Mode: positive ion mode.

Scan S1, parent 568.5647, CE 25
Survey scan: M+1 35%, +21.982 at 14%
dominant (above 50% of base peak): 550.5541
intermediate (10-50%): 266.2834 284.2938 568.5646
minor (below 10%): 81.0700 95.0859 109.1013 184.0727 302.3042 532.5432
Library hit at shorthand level: Cer 36:0;O2 | C36H73NO3 | [M+H]+. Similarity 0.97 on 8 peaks. tR 688 s.
Peaks: m/z 95.0859 C7H11+; m/z 109.1013 C8H13+; m/z 550.5541 C36H72NO2+ (loss of H2O); m/z 568.5646 C36H74NO3+ precursor

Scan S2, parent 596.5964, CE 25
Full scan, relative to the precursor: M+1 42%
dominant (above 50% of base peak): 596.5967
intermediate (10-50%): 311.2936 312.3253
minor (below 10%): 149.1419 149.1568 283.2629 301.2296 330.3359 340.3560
Ion formula C38H78NO3+; adduct and structure open. tR 692 s.
Peaks: m/z 283.2629 C18H35O2+; m/z 311.2936 C20H39O2+; m/z 312.3253 C20H42NO+; m/z 596.5967 C38H78NO3+ precursor

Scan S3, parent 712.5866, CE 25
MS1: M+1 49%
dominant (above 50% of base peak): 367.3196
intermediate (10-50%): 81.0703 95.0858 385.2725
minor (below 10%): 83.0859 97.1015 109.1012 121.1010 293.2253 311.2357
[M+NH4]+ of DG 20:1_22:6, C45H74O5 (rule-based lipid annotation). tR 694 s.
Peaks: m/z 81.0703 C6H9+; m/z 83.0859 C6H11+; m/z 95.0858 C7H11+; m/z 97.1015 C7H13+; m/z 109.1012 C8H13+; m/z 121.1010 C9H13+; m/z 367.3196 C23H43O3+; m/z 385.2725 C25H37O3+

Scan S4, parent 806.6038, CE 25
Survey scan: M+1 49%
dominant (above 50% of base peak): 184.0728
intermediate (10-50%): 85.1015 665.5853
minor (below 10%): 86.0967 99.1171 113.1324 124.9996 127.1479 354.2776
Ion formula C47H85NO7P+; adduct and structure open. tR 697 s.
Peaks: m/z 85.1015 C6H13+; m/z 86.0967 C5H12N+; m/z 184.0728 C5H15NO4P+

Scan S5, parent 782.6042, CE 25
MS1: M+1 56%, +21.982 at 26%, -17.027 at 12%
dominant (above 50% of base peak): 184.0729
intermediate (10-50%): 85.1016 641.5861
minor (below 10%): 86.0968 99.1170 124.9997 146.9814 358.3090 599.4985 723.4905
Ion formula C45H85NO7P+; adduct and structure open. tR 698 s.
Peaks: m/z 85.1016 C6H13+; m/z 86.0968 C5H12N+; m/z 184.0729 C5H15NO4P+; m/z 641.5861 C43H77O3+

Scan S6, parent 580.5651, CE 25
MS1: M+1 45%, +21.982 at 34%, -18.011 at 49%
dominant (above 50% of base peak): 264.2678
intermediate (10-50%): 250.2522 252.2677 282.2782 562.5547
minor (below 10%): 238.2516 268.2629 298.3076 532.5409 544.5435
Cer 18:1;O2/19:0, C37H73NO3, [M+H]+; ceramide by its class-specific fragments. tR 698 s.
Peaks: m/z 250.2522 C17H32N+; m/z 264.2678 C18H34N+; m/z 544.5435 C37H70NO+ (loss of 2 H2O); m/z 562.5547 C37H72NO2+ (loss of H2O)

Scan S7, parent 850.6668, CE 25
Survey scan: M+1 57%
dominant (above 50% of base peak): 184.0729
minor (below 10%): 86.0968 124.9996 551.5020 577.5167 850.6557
Lipid: PC O-42:5 (C50H92NO7P, [M+H]+). tR 698 s.
Peaks: m/z 86.0968 C5H12N+; m/z 184.0729 C5H15NO4P+

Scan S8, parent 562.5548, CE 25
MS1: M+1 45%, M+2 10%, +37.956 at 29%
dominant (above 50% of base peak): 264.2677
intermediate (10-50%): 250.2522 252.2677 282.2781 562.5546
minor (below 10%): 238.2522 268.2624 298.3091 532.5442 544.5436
ceramide; Cer 18:1;O2/19:0; C37H73NO3; [M+H-H2O]+. Double-bond positions are not determined. tR 699 s.
Peaks: m/z 250.2522 C17H32N+; m/z 562.5546 C37H72NO2+ precursor

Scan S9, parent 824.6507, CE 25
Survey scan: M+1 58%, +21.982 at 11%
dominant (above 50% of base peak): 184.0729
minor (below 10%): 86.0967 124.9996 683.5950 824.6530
Likely formula C48H90NO7P ([M+H]+, ion C48H91NO7P+). tR 700 s.
Peaks: m/z 184.0729 C5H15NO4P+; m/z 824.6530 C48H91NO7P+ precursor

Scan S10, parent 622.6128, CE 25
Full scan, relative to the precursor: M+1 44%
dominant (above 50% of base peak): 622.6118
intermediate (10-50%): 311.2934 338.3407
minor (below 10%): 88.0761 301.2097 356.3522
Ion formula C40H80NO3+; adduct and structure open. tR 700 s.
Peaks: m/z 88.0761 C4H10NO+; m/z 338.3407 C22H44NO+; m/z 622.6118 C40H80NO3+ precursor

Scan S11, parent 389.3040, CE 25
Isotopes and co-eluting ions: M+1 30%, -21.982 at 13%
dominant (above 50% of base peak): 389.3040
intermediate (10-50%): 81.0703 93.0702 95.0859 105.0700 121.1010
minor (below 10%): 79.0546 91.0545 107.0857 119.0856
Ion formula C25H41O3+; adduct and structure open. tR 701 s.
Peaks: m/z 79.0546 C6H7+; m/z 81.0703 C6H9+; m/z 91.0545 C7H7+; m/z 93.0702 C7H9+; m/z 95.0859 C7H11+; m/z 105.0700 C8H9+; m/z 107.0857 C8H11+; m/z 119.0856 C9H11+; m/z 121.1010 C9H13+; m/z 389.3040 C25H41O3+ precursor

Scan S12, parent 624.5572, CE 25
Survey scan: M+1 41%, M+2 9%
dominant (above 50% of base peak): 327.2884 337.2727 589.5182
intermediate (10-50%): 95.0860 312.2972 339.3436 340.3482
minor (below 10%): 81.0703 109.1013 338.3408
DG 17:0_18:2, C38H70O5, [M+NH4]+; diacylglycerol by its class-specific fragments. Double-bond positions are not determined. tR 702 s.
Peaks: m/z 81.0703 C6H9+; m/z 95.0860 C7H11+; m/z 109.1013 C8H13+; m/z 327.2884 C20H39O3+; m/z 337.2727 C21H37O3+; m/z 338.3408 C22H44NO+; m/z 589.5182 C38H69O4+ (loss of H2O + NH3)

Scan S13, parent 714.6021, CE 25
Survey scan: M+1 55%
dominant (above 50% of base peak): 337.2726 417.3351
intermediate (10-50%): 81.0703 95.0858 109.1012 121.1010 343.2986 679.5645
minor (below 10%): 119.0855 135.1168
[M+NH4]+ of DG 18:2_24:4, C45H76O5 (rule-based lipid annotation). Chain lengths come from the fragments; sn-positions and double-bond positions are open. tR 703 s.
Peaks: m/z 81.0703 C6H9+; m/z 95.0858 C7H11+; m/z 109.1012 C8H13+; m/z 119.0855 C9H11+; m/z 121.1010 C9H13+; m/z 135.1168 C10H15+; m/z 343.2986 C24H39O+; m/z 417.3351 C27H45O3+; m/z 679.5645 C45H75O4+ (loss of H2O + NH3)

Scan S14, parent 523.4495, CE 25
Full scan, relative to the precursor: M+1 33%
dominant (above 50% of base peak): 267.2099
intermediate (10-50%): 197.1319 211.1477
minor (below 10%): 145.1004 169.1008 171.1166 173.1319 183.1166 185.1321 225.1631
Ion formula C36H59O2+; adduct and structure open. tR 704 s.
Peaks: m/z 171.1166 C13H15+; m/z 183.1166 C14H15+; m/z 185.1321 C14H17+; m/z 197.1319 C15H17+; m/z 211.1477 C16H19+; m/z 225.1631 C17H21+; m/z 267.2099 C20H27+

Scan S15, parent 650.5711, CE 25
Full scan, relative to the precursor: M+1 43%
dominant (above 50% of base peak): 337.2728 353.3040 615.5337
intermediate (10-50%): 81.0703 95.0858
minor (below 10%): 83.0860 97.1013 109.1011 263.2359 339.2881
Lipid: DG 18:2_19:1 (C40H72O5, [M+NH4]+). tR 704 s.
Peaks: m/z 81.0703 C6H9+; m/z 83.0860 C6H11+; m/z 95.0858 C7H11+; m/z 97.1013 C7H13+; m/z 109.1011 C8H13+; m/z 337.2728 C21H37O3+; m/z 353.3040 C22H41O3+; m/z 615.5337 C40H71O4+ (loss of H2O + NH3)

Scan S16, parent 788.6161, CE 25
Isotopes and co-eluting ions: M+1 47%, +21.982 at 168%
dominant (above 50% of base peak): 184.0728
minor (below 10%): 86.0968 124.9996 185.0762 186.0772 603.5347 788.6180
Level 3: PC 36:1 | C44H86NO8P | [M+H]+. tR 705 s.
Peaks: m/z 184.0728 C5H15NO4P+; m/z 788.6180 C44H87NO8P+ precursor

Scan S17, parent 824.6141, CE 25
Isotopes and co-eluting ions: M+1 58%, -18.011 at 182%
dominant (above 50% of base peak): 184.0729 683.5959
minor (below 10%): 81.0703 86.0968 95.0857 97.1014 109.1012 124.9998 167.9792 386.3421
Ion formula C47H87NO8P+; adduct and structure open. Likely class: Glycerophospholipids. tR 707 s.
Peaks: m/z 95.0857 C7H11+; m/z 184.0729 C5H15NO4P+; m/z 683.5959 C45H79O4+

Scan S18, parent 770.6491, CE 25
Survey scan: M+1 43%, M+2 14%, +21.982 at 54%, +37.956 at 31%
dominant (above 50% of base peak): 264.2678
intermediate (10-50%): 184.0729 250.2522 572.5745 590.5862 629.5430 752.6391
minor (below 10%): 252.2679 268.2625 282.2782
Fragments are those of a hexosylceramide. Mass fits HexCer 39:1;O2, C45H87NO8, as [M+H]+. Only the total of carbons and double bonds is known. tR 707 s.
Peaks: m/z 250.2522 C17H32N+; m/z 252.2679 C17H34N+; m/z 264.2678 C18H34N+; m/z 590.5862 C39H76NO2+; m/z 752.6391 C45H86NO7+ (loss of H2O)

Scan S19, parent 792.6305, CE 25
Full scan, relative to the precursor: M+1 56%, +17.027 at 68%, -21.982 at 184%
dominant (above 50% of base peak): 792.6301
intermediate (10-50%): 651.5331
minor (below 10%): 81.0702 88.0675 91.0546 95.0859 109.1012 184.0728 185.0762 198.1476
Lipid HexCer 39:1;O2 (C45H87NO8, [M+Na]+); chains and positions are not fixed. Another ion of the same compound would help confirm this. tR 708 s.
Peaks: m/z 81.0702 C6H9+; m/z 91.0546 C7H7+; m/z 95.0859 C7H11+; m/z 109.1012 C8H13+; m/z 198.1476 C9H21NNaO2+; m/z 651.5331 C43H71O4+; m/z 792.6301 C45H87NNaO8+ precursor

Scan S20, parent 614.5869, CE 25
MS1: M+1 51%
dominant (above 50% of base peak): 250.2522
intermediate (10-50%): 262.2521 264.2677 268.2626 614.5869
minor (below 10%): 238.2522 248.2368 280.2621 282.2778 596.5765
Ion formula probably C41H76NO2+. Another ion of the same compound would help confirm this. tR 709 s.
Peaks: m/z 238.2522 C16H32N+; m/z 248.2368 C17H30N+; m/z 250.2522 C17H32N+; m/z 262.2521 C18H32N+; m/z 596.5765 C41H74NO+ (loss of H2O); m/z 614.5869 C41H76NO2+ precursor

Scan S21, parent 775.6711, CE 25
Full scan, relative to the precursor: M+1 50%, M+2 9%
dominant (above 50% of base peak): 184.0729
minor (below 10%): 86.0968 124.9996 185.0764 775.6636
Likely formula C44H91N2O6P ([M+H]+, ion C44H92N2O6P+). Likely class: Sphingolipids. tR 710 s.
Peaks: m/z 184.0729 C5H15NO4P+; m/z 775.6636 C44H92N2O6P+ precursor

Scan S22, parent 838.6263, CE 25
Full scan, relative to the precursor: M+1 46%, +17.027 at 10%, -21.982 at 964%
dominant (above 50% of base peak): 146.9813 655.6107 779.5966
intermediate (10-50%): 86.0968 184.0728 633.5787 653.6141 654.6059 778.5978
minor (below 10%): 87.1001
Lipid PC 38:1 (C46H90NO8P, [M+Na]+); chains and positions are not fixed. Another ion of the same compound would help confirm this. tR 711 s.
Peaks: m/z 86.0968 C5H12N+; m/z 146.9813 C2H5NaO4P+; m/z 633.5787 C39H78NaO4+

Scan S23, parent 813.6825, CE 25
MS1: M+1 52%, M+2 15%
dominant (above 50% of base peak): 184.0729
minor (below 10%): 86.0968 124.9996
Likely formula C47H93N2O6P ([M+H]+, ion C47H94N2O6P+). tR 715 s.
Peaks: m/z 86.0968 C5H12N+; m/z 184.0729 C5H15NO4P+

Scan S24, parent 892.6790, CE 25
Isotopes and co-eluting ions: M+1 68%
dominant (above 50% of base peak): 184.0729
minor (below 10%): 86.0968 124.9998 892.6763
Lipid PC 44:5 (C52H94NO8P, [M+H]+); chains and positions are not fixed. tR 717 s.
Peaks: m/z 86.0968 C5H12N+; m/z 184.0729 C5H15NO4P+; m/z 892.6763 C52H95NO8P+ precursor

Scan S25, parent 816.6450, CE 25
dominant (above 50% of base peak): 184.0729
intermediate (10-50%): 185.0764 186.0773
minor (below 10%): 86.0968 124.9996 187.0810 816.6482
Likely formula C46H90NO8P ([M+H]+, ion C46H91NO8P+). tR 717 s.
Peaks: m/z 86.0968 C5H12N+; m/z 184.0729 C5H15NO4P+; m/z 186.0773 C8H12NO4+; m/z 816.6482 C46H91NO8P+ precursor

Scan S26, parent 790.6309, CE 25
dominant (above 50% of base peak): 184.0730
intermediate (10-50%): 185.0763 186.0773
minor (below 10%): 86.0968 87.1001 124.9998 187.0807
Ion formula C44H89NO8P+; adduct and structure open. tR 719 s.
Peaks: m/z 184.0730 C5H15NO4P+; m/z 186.0773 C8H12NO4+

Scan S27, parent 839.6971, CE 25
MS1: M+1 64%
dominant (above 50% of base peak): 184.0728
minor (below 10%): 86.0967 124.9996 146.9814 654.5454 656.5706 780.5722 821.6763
SM 44:3;O2, C49H95N2O6P, [M+H]+; sphingomyelin by its class-specific fragments. tR 721 s.
Peaks: m/z 86.0967 C5H12N+; m/z 184.0728 C5H15NO4P+

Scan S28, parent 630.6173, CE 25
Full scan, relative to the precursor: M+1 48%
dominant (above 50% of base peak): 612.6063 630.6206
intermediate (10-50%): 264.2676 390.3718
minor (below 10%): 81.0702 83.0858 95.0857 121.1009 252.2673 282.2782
Ion formula C42H80NO2+; adduct and structure open. tR 725 s.
Peaks: m/z 81.0702 C6H9+; m/z 83.0858 C6H11+; m/z 95.0857 C7H11+; m/z 121.1009 C9H13+; m/z 612.6063 C42H78NO+ (loss of H2O); m/z 630.6206 C42H80NO2+ precursor

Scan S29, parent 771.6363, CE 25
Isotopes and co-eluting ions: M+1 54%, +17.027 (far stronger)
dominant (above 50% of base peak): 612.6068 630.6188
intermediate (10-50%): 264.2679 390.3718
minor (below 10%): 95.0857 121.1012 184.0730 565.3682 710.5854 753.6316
Ion formula C44H88N2O6P+; adduct and structure open. tR 727 s.
Peaks: m/z 184.0730 C5H15NO4P+; m/z 264.2679 C18H34N+; m/z 390.3718 C26H48NO+; m/z 612.6068 C42H78NO+; m/z 630.6188 C42H80NO2+; m/z 710.5854 C42H81NO5P+ (loss of C2H7NO)

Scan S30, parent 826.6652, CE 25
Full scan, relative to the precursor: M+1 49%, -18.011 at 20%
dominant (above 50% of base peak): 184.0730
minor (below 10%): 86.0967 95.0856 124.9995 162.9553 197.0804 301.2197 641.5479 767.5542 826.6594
Lipid: PC O-40:3 (C48H92NO7P, [M+H]+). tR 728 s.
Peaks: m/z 86.0967 C5H12N+; m/z 184.0730 C5H15NO4P+; m/z 197.0804 C10H13O4+

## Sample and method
Source: Mus musculus
Acquired on: Thermo Q Exactive Plus Orbitrap
Material: liver
Genotype: wild type
Treatment: 24 h fasting, no NAC
Method: positive mode, reversed phase C18
Sample: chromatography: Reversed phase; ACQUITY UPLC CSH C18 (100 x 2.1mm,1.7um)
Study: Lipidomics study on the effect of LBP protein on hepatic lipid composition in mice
